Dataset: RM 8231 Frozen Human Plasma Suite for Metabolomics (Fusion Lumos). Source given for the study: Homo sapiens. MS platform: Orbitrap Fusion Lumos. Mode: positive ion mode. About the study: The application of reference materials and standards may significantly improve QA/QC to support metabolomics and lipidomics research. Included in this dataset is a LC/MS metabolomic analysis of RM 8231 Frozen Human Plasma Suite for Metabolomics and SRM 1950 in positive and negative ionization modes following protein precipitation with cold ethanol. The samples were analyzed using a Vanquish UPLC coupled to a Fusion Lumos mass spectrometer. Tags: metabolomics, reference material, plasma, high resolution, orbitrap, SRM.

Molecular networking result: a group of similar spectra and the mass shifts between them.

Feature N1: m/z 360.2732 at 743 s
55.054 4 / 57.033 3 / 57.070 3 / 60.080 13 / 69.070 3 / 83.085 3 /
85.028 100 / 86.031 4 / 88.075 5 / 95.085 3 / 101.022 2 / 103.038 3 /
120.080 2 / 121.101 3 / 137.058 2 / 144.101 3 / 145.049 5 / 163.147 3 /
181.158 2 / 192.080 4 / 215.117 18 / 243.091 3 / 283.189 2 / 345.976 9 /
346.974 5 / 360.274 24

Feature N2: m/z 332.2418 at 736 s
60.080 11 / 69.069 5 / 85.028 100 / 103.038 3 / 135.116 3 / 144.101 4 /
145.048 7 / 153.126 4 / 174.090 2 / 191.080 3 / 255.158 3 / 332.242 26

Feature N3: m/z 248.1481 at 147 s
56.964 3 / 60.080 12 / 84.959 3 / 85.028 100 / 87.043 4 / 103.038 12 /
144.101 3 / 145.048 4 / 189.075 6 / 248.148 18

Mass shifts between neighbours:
N2 = N3 +C6H12 (84.094)
N1 = N2 +C2H4 (28.031)

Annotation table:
N2: Peaks explained: 85.028 C4H5O2+, 60.080 C3H10N+. CAR 10:0;O, C17H33NO5, [M+H]+; acylcarnitine by its class-specific fragments. The places of the oxygens and of any double bond are not determined.
N3: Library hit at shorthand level: CAR 4:0;O | C11H21NO5 | [M+H]+. The places of the oxygens and of any double bond are not determined. Belongs to acylcarnitine.
N1: Peaks explained: 145.049 C6H9O4+, 88.075 C4H10NO+, 85.028 C4H5O2+, 60.080 C3H10N+, 55.054 C4H7+. Lipid: CAR 12:0;O (C19H37NO5, [M+H]+). Only the carbons, unsaturation and extra oxygens of the chain are known.
